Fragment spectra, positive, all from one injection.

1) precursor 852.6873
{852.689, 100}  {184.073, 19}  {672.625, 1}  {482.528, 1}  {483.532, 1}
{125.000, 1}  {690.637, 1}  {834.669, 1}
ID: [M+H]+ of PC O-42:4, C50H94NO7P (rule-based lipid annotation). RT 3788 s.
Fragment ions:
  852.689 C50H95NO7P+ (precursor)
  482.528 C32H68NO+
  184.073 C5H15NO4P+
  125.000 C2H6O4P+

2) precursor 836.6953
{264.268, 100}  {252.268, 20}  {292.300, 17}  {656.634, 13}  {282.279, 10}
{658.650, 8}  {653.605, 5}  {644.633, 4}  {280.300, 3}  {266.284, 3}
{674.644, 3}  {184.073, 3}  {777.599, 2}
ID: Head-group and chain ions give hexosylceramide: HexCer 18:1;O2/26:2, C50H93NO8, [M+H]+. RT 3800 s.
Fragment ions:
  658.650 C44H84NO2+
  656.634 C44H82NO2+
  653.605 C41H81O5+
  292.300 C20H38N+
  282.279 C18H36NO+
  264.268 C18H34N+
  252.268 C17H34N+

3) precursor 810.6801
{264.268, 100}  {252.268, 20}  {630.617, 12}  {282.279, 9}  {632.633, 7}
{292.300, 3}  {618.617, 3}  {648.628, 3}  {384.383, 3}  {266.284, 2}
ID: Fragments are those of a hexosylceramide. Mass fits HexCer 18:1;O2/24:1, C48H91NO8, as [M+H]+. Double-bond positions are not determined. RT 3802 s.
Fragment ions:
  632.633 C42H82NO2+
  630.617 C42H80NO2+
  282.279 C18H36NO+
  264.268 C18H34N+
  252.268 C17H34N+

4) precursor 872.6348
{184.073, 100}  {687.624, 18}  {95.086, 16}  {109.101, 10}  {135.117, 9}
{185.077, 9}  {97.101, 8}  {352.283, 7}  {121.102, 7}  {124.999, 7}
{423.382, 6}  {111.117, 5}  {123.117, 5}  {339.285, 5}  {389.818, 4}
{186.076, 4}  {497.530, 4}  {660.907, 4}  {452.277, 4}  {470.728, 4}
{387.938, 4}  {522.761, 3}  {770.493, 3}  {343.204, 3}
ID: Likely formula C48H90NO10P ([M+H]+, ion C48H91NO10P+). Class: Glycerophospholipids. Estimated probability 0.96. RT 3816 s.
Fragment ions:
  423.382 C27H51O3+
  352.283 C21H38NO3+
  184.073 C5H15NO4P+
  135.117 C10H15+
  124.999 C2H6O4P+
  123.117 C9H15+
  121.102 C9H13+
  111.117 C8H15+
  109.101 C8H13+
  97.101 C7H13+
  95.086 C7H11+

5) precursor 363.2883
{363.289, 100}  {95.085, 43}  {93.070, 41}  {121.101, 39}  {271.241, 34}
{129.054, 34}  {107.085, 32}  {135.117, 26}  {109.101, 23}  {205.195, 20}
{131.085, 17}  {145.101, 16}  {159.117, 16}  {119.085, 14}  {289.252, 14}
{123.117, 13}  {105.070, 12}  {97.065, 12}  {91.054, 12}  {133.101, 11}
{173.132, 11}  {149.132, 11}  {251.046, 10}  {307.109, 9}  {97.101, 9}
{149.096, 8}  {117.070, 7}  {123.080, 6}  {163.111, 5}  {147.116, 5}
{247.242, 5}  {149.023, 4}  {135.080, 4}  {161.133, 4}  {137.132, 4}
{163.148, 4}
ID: Lipid MG 20:3 (C23H40O4, [M+H-H2O]+); chains and positions are not fixed. Estimated probability 0.92. RT 3820 s.
Fragment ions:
  363.289 C23H39O3+ (precursor)
  289.252 C20H33O+ (C3H6O2 lost)
  271.241 C20H31+ (C3H8O3 lost)
  247.242 C18H31+
  205.195 C15H25+
  173.132 C13H17+
  163.148 C12H19+
  163.111 C11H15O+
  161.133 C12H17+
  159.117 C12H15+
  149.132 C11H17+
  149.096 C10H13O+
  147.116 C11H15+
  145.101 C11H13+
  137.132 C10H17+
  135.117 C10H15+
  135.080 C9H11O+
  133.101 C10H13+
  131.085 C10H11+
  129.054 C6H9O3+
  123.117 C9H15+
  123.080 C8H11O+
  121.101 C9H13+
  119.085 C9H11+
  117.070 C9H9+
  109.101 C8H13+
  107.085 C8H11+
  105.070 C8H9+
  97.101 C7H13+
  97.065 C6H9O+
  95.085 C7H11+
  93.070 C7H9+
  91.054 C7H7+

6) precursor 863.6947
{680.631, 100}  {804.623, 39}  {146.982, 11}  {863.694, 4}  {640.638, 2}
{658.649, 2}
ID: Likely formula C49H97N2O6P ([M+Na]+, ion C49H97N2NaO6P+). Class: Sphingolipids. Estimated probability 0.98. RT 3822 s.
Fragment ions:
  863.694 C49H97N2NaO6P+ (precursor)
  804.623 C46H88NNaO6P+ (C3H9N lost)
  146.982 C2H5NaO4P+

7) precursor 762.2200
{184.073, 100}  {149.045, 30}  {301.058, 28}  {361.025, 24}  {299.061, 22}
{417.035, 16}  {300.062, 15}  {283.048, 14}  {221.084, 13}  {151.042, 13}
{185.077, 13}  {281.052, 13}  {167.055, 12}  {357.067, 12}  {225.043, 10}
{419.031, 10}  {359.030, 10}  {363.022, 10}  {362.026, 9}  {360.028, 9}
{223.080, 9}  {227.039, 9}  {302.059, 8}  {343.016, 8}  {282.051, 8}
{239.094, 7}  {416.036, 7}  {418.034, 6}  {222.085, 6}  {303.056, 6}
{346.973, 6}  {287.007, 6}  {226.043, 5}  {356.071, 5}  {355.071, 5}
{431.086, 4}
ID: Not annotated. RT 3827 s.

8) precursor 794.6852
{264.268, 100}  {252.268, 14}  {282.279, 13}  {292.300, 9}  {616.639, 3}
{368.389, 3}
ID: Likely formula C48H93NO8 ([M+H-H2O]+, ion C48H92NO7+). Class: Sphingolipids. Estimated probability 0.97. RT 3838 s.
Fragment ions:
  292.300 C20H38N+
  282.279 C18H36NO+
  264.268 C18H34N+
  252.268 C17H34N+

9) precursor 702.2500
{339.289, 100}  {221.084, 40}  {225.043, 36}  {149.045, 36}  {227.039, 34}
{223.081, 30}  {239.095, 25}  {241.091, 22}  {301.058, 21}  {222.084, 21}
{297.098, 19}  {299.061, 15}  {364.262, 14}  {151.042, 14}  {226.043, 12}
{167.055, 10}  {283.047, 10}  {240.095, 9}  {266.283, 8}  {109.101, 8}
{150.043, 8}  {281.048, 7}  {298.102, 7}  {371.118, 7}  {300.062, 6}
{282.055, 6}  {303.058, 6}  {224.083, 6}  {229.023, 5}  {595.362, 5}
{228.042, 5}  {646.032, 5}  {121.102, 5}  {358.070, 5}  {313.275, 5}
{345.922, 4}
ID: Unknown. RT 3855 s.

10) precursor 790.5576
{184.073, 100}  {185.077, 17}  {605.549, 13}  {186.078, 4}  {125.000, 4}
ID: Likely formula C42H80NO10P ([M+H]+, ion C42H81NO10P+). Class: Glycerophospholipids. Estimated probability 0.93. RT 3860 s.
Fragment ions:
  605.549 C39H73O4+
  184.073 C5H15NO4P+

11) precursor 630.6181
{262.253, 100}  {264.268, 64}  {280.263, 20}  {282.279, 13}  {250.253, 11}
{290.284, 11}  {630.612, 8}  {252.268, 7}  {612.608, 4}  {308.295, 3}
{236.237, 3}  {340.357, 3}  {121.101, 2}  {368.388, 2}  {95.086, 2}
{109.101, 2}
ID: Lipid: Cer 42:2;O2 (C42H81NO3, [M+H-H2O]+). RT 3887 s.
Fragment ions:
  630.612 C42H80NO2+ (precursor)
  612.608 C42H78NO+ (H2O lost)
  290.284 C20H36N+
  282.279 C18H36NO+
  280.263 C18H34NO+
  264.268 C18H34N+
  262.253 C18H32N+
  252.268 C17H34N+
  250.253 C17H32N+

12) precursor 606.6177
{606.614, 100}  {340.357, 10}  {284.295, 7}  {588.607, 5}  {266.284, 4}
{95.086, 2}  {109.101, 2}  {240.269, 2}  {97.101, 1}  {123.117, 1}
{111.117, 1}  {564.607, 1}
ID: Ion formula C40H80NO2+; adduct and structure open. Class: Sphingolipids. Estimated probability 0.99. RT 3901 s.
Fragment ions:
  606.614 C40H80NO2+ (precursor)
  588.607 C40H78NO+ (H2O lost)
  564.607 C38H78NO+ (C2H2O lost)
  340.357 C22H46NO+
  284.295 C18H38NO+
  266.284 C18H36N+
  240.269 C16H34N+
  123.117 C9H15+
  111.117 C8H15+
  109.101 C8H13+
  97.101 C7H13+
  95.086 C7H11+

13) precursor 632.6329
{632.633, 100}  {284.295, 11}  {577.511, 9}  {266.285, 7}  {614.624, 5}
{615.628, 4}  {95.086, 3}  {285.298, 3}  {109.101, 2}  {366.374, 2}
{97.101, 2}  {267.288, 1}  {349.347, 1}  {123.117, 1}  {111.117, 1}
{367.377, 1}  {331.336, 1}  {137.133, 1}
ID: Ion formula C42H82NO2+; adduct and structure open. Estimated probability 0.99. RT 3902 s.
Fragment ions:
  632.633 C42H82NO2+ (precursor)
  614.624 C42H80NO+ (H2O lost)
  366.374 C24H48NO+
  349.347 C24H45O+
  331.336 C24H43+
  284.295 C18H38NO+
  266.285 C18H36N+
  137.133 C10H17+
  123.117 C9H15+
  111.117 C8H15+
  109.101 C8H13+
  97.101 C7H13+
  95.086 C7H11+

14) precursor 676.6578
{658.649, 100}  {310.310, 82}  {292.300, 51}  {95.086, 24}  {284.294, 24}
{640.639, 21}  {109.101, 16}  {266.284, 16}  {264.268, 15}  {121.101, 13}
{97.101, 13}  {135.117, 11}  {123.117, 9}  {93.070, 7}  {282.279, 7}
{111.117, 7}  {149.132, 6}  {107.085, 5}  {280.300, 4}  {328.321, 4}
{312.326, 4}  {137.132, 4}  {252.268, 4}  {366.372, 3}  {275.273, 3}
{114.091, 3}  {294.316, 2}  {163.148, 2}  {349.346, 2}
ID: Likely formula C44H85NO3 ([M+H]+, ion C44H86NO3+). Class: Sphingolipids. Estimated probability 0.96. RT 3916 s.
Fragment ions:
  658.649 C44H84NO2+ (H2O lost)
  640.639 C44H82NO+ (2 H2O lost)
  310.310 C20H40NO+
  292.300 C20H38N+
  284.294 C18H38NO+
  282.279 C18H36NO+
  266.284 C18H36N+
  264.268 C18H34N+
  149.132 C11H17+
  135.117 C10H15+
  123.117 C9H15+
  121.101 C9H13+
  111.117 C8H15+
  109.101 C8H13+
  107.085 C8H11+
  97.101 C7H13+
  95.086 C7H11+
  93.070 C7H9+

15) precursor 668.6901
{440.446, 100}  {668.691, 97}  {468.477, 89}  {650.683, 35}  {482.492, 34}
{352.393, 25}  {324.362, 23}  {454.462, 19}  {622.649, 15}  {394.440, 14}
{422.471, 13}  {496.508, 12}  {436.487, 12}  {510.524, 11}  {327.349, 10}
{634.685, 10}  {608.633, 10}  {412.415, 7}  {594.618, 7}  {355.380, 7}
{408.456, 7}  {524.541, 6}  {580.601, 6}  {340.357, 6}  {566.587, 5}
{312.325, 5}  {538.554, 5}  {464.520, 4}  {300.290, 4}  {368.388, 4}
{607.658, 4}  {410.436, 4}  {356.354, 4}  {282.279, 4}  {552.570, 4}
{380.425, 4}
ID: Ion formula probably C43H90NO3+. Estimated probability 0.63. RT 3925 s.
Fragment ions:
  668.691 C43H90NO3+ (precursor)
  650.683 C43H88NO2+ (H2O lost)
  622.649 C41H84NO2+ (C2H6O lost)
  608.633 C40H82NO2+ (C3H8O lost)
  594.618 C39H80NO2+ (C4H10O lost)
  580.601 C38H78NO2+ (C5H12O lost)
  566.587 C37H76NO2+
  538.554 C35H72NO2+
  524.541 C34H70NO2+
  510.524 C33H68NO2+
  496.508 C32H66NO2+
  482.492 C31H64NO2+
  468.477 C30H62NO2+
  464.520 C32H66N+
  454.462 C29H60NO2+
  440.446 C28H58NO2+
  436.487 C30H62N+
  422.471 C29H60N+
  412.415 C26H54NO2+
  408.456 C28H58N+
  394.440 C27H56N+
  368.388 C24H50NO+
  352.393 C24H50N+
  340.357 C22H46NO+
  324.362 C22H46N+
  312.325 C20H42NO+
  300.290 C18H38NO2+

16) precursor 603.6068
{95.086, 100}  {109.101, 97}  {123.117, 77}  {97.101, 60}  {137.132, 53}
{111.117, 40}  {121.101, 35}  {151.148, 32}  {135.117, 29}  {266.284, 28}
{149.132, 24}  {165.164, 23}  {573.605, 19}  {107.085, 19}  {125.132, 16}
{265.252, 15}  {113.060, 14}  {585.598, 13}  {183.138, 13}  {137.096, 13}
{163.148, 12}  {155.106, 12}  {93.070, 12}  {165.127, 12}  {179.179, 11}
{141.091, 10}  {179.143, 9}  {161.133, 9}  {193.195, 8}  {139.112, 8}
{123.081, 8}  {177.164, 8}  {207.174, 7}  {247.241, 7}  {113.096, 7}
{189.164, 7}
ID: Precursor ion composition C41H79O2+; no structure assigned. RT 3949 s.
Fragment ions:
  585.598 C41H77O+ (H2O lost)
  265.252 C18H33O+
  247.241 C18H31+
  207.174 C14H23O+
  193.195 C14H25+
  189.164 C14H21+
  183.138 C11H19O2+
  179.179 C13H23+
  179.143 C12H19O+
  177.164 C13H21+
  165.164 C12H21+
  165.127 C11H17O+
  163.148 C12H19+
  161.133 C12H17+
  155.106 C9H15O2+
  151.148 C11H19+
  149.132 C11H17+
  141.091 C8H13O2+
  139.112 C9H15O+
  137.132 C10H17+
  137.096 C9H13O+
  135.117 C10H15+
  125.132 C9H17+
  123.117 C9H15+
  123.081 C8H11O+
  121.101 C9H13+
  113.096 C7H13O+
  113.060 C6H9O2+
  111.117 C8H15+
  109.101 C8H13+
  107.085 C8H11+
  97.101 C7H13+
  95.086 C7H11+
  93.070 C7H9+

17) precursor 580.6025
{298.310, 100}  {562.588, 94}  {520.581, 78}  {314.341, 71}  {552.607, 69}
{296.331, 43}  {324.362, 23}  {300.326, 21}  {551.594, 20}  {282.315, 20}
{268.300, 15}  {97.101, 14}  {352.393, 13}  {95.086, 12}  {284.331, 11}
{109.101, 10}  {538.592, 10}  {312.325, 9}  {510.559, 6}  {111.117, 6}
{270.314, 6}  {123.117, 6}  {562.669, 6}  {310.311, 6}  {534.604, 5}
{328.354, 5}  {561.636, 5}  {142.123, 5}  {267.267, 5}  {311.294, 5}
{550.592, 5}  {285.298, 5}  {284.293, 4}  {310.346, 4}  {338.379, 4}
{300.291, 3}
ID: Likely formula C38H77NO2 ([M+H]+, ion C38H78NO2+). Estimated probability 0.94. RT 3953 s.
Fragment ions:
  562.588 C38H76NO+ (H2O lost)
  552.607 C37H78NO+ (CO lost)
  550.592 C37H76NO+ (CH2O lost)
  538.592 C36H76NO+ (C2H2O lost)
  520.581 C36H74N+ (C2H4O2 lost)
  510.559 C34H72NO+ (C4H6O lost)
  352.393 C24H50N+
  324.362 C22H46N+
  314.341 C20H44NO+
  312.325 C20H42NO+
  311.294 C20H39O2+
  310.311 C20H40NO+
  300.326 C19H42NO+
  298.310 C19H40NO+
  296.331 C20H42N+
  284.331 C19H42N+
  284.293 C18H38NO+
  282.315 C19H40N+
  270.314 C18H40N+
  268.300 C18H38N+
  267.267 C18H35O+
  142.123 C8H16NO+
  123.117 C9H15+
  111.117 C8H15+
  109.101 C8H13+
  97.101 C7H13+
  95.086 C7H11+

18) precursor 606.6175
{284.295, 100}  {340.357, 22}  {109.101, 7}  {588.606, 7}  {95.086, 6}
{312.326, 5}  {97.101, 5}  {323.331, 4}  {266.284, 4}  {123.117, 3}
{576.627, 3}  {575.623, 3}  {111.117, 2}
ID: Likely formula C40H79NO2 ([M+H]+, ion C40H80NO2+). Estimated probability 0.71. RT 3986 s.
Candidates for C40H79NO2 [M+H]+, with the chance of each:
  N-octadecanoyldocosanamide, CCCCCCCCCCCCCCCCCCCCCC(=O)NC(=O)CCCCCCCCCCCCCCCCC: 0.14
  N-[(E,2S,3R)-3-hydroxyoctadec-4-en-2-yl]docosanamide, CCCCCCCCCCCCCC=CC(O)C(C)NC(=O)CCCCCCCCCCCCCCCCCCCCC: 0.06
  CCCCCCCCCCCCCC=CCC(CO)NC(=O)CCCCCCCCCCCCCCCCCCCCC (in silico): 0.03
  other: 0.77
Fragment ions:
  588.606 C40H78NO+ (H2O lost)
  340.357 C22H46NO+
  323.331 C22H43O+
  312.326 C20H42NO+
  284.295 C18H38NO+
  109.101 C8H13+
  97.101 C7H13+
  95.086 C7H11+

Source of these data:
Sample origin: Homo sapiens
Mass spectrometer: LTQ Orbitrap Velos
Sample metadata: time: 36 h; material: primary human airway epithelial cells; treatment: mock infection; method: lipidomics LC-MS/MS positive mode, HSS T3 column, LTQ Orbitrap Velos
Title: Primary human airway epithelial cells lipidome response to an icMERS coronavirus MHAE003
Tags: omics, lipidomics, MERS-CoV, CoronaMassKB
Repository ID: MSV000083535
